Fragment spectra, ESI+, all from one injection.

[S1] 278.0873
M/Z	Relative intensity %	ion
86.0600	74	C4H8NO+ loss of C6H8O7
111.0069	57	C5H3O3+ loss of C5H13NO5
112.0390	19	C5H6NO2+ loss of C5H10O6
126.0541	14	C6H8NO2+ loss of C4H8O6
129.0178	15	C5H5O4+ loss of C5H11NO4
133.0755	15
135.0932	11
139.0023	76
149.1070	49
154.0495	100	C7H8NO3+ loss of C3H8O5
163.0871	15
168.0271	15
175.0865	12
177.1012	37
178.0500	15	C9H8NO3+ loss of CH8O5
189.1127	57
196.0597	80	C9H10NO4+ loss of CH6O4
201.1128	36
215.1280	23
224.0514	12
230.1368	12
243.1236	21
Best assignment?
Ion C10H16NO8+, likely [M+H]+ of C10H15NO8; structure open. Likely class: Carboxylic acids and derivatives. Confidence 0.99. Retention time: 0.9 min.

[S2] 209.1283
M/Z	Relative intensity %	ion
94.0638	25	C6H8N+ loss of C5H9NO2
96.0707	28
107.0599	31	C6H7N2+ loss of C5H10O2
121.0740	43
123.0890	26
132.0739	36
133.0750	83	C8H9N2+ loss of C3H8O2
134.0827	51	C8H10N2+•
135.0906	26	C8H11N2+ loss of C3H6O2
137.1069	80	C8H13N2+ loss of C3H4O2
138.1050	28
147.0909	87	C9H11N2+ loss of C2H6O2
149.1076	40	C9H13N2+ loss of C2H4O2
151.1197	30
163.0874	36	C9H11N2O+ loss of C2H6O
163.1255	26
165.1019	29	C9H13N2O+ loss of C2H4O
166.0989	37	C10H14O2+•
175.0857	100	C10H11N2O+ loss of CH6O
191.1173	41	C11H15N2O+ loss of H2O
207.1121	25
209.1279	36	C11H17N2O2+ (precursor)
Which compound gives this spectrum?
Ion formula C11H17N2O2+; adduct and structure open. Confidence 1.00. Retention time: 0.8 min.

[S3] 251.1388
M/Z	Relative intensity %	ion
109.0758	15	C6H9N2+ loss of C7H10O3
121.0751	7	C7H9N2+ loss of C6H10O3
135.0911	11	C8H11N2+ loss of C5H8O3
145.0733	13
146.0832	7	C9H10N2+•
147.0887	8
149.1060	9	C9H13N2+ loss of C4H6O3
151.0865	12	C8H11N2O+ loss of C5H8O2
159.0927	9	C10H11N2+ loss of C3H8O3
173.1062	18	C11H13N2+ loss of C2H6O3
174.0783	9	C10H10N2O+•
175.0862	14	C10H11N2O+ loss of C3H8O2
187.0856	6	C11H11N2O+ loss of C2H8O2
189.1013	8	C11H13N2O+ loss of C2H6O2
191.1167	29	C11H15N2O+ loss of C2H4O2
192.1222	10
205.0958	23	C11H13N2O2+ loss of C2H6O
220.1207	24	C12H16N2O2+•
221.1268	13	C12H17N2O2+ loss of CH2O
233.1270	13	C13H17N2O2+ loss of H2O
235.1057	7
251.1382	100	C13H19N2O3+ (precursor)
What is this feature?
Ion C13H19N2O3+, likely [M+H]+ of C13H18N2O3; structure open. Confidence 0.81. Retention time: 0.8 min.

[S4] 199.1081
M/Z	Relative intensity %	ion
94.0670	31
95.0599	21	C5H7N2+ loss of C4H8O3
96.0681	16
107.0588	34
108.0684	18	C6H8N2+•
109.0755	20	C6H9N2+ loss of C3H6O3
117.0571	14	C8H7N+•
118.0650	25	C8H8N+ loss of CH7NO3
120.0791	32
121.0770	19	C7H9N2+ loss of C2H6O3
122.0839	94	C7H10N2+•
123.0565	27
123.0891	31
135.0907	62	C8H11N2+ loss of CH2O2 + H2O
137.0708	51	C7H9N2O+ loss of C2H6O2
137.1052	17
138.0776	100	C7H10N2O+•
138.1124	27
139.0847	28
151.0856	43	C8H11N2O+ loss of CH4O2
151.1218	15
163.0855	14	C9H11N2O+ loss of 2 H2O
Best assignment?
Ion C9H15N2O3+, likely [M+H]+ of C9H14N2O3; structure open. Confidence 0.97. Retention time: 0.9 min.

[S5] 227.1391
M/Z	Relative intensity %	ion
106.0647	5	C7H8N+ loss of C4H11NO3
107.0595	7	C6H7N2+ loss of C5H12O3
121.0750	10	C7H9N2+ loss of C4H10O3
124.0733	5
135.0908	89	C8H11N2+ loss of C3H8O3
136.0985	23	C8H12N2+•
137.1044	8
141.1002	4
149.1073	100	C9H13N2+ loss of C2H6O3
150.1109	17
151.0848	4
162.1150	8
163.1227	27	C10H15N2+ loss of CH2O2 + H2O
165.1019	9	C9H13N2O+ loss of C2H6O2
179.1175	26	C10H15N2O+ loss of CH4O2
191.1181	44	C11H15N2O+ loss of 2 H2O
192.1200	5
209.1276	54	C11H17N2O2+ loss of H2O
210.1302	7
227.1387	62	C11H19N2O3+ (precursor)
What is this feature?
Ion C11H19N2O3+, likely [M+H]+ of C11H18N2O3; structure open. Confidence 0.99. Retention time: 0.6 min.

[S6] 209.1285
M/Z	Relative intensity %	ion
108.0677	12	C6H8N2+•
109.0764	23	C6H9N2+ loss of C5H8O2
121.0746	13
122.0813	24
123.0902	16
124.0946	12
133.0764	22	C8H9N2+ loss of C3H8O2
134.0892	12
135.0915	30	C8H11N2+ loss of C3H6O2
136.0988	22	C8H12N2+•
137.1066	39	C8H13N2+ loss of C3H4O2
147.0901	16
148.0968	12
149.1068	70	C9H13N2+ loss of C2H4O2
150.1147	62	C9H14N2+•
151.1179	16
161.1101	13
163.1200	26
164.1050	13
179.1154	44
191.1176	31	C11H15N2O+ loss of H2O
209.1283	100	C11H17N2O2+ (precursor)
Identity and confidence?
Ion formula C11H17N2O2+; adduct and structure open. Confidence 0.99. Retention time: 0.9 min.

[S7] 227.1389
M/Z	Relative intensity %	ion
107.0599	7	C6H7N2+ loss of C5H12O3
108.0674	5
121.0758	6	C7H9N2+ loss of C4H10O3
135.0911	76	C8H11N2+ loss of C3H8O3
136.0986	31	C8H12N2+•
137.1047	11
149.1068	100	C9H13N2+ loss of C2H6O3
150.1102	13
161.1060	4	C10H13N2+ loss of CH6O3
162.1142	6
163.1221	26	C10H15N2+ loss of CH2O2 + H2O
165.1022	8	C9H13N2O+ loss of C2H6O2
179.1169	23	C10H15N2O+ loss of CH4O2
191.1176	40	C11H15N2O+ loss of 2 H2O
192.1181	5
209.1282	40	C11H17N2O2+ loss of H2O
210.1314	5
227.1386	61	C11H19N2O3+ (precursor)
Which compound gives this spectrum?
Ion C11H19N2O3+, likely [M+H]+ of C11H18N2O3; structure open. Confidence 0.99. Retention time: 0.6 min.

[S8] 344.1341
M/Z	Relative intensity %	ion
97.0284	10	C5H5O2+
107.0493	17	C7H7O+
119.0487	32	C8H7O+
121.0638	16	C8H9O+
123.0436	55	C7H7O2+
136.0753	52	C8H10NO+
144.0653	15	C6H10NO3+
146.0593	11	C9H8NO+ loss of C6H14O7
147.0433	43	C9H7O2+ loss of C6H15NO6
148.0754	79	C9H10NO+ loss of C6H12O7
160.0751	15	C10H10NO+ loss of C5H12O7
161.0672	13
165.0542	50	C9H9O3+ loss of C6H13NO5
178.0858	14	C10H12NO2+ loss of C5H10O6
182.0798	20	C9H12NO3+ loss of C6H10O5
194.0803	19	C10H12NO3+ loss of C5H10O5
218.0806	10	C12H12NO3+ loss of C3H10O5
262.1091	13	C14H16NO4+ loss of CH6O4
280.1171	100	C14H18NO5+ loss of CH2O2 + H2O
281.1211	15
308.1115	51	C15H18NO6+ loss of 2 H2O
326.1249	33	C15H20NO7+ loss of H2O
Identity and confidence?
Ion formula C15H22NO8+; adduct and structure open. Likely class: Carboxylic acids and derivatives. Confidence 1.00. Retention time: 0.6 min.

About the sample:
Source: Solanum tuberosum
Instrument: maXis Impact
Preparation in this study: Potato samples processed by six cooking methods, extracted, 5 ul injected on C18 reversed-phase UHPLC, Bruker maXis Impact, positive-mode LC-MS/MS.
Treatment: Chips
Method: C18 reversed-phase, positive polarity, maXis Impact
Flesh color: Purple
Strain: Purple Majesty
Material: potato tuber
Project: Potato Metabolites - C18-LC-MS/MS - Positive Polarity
Tags: Potato metabolites
MassIVE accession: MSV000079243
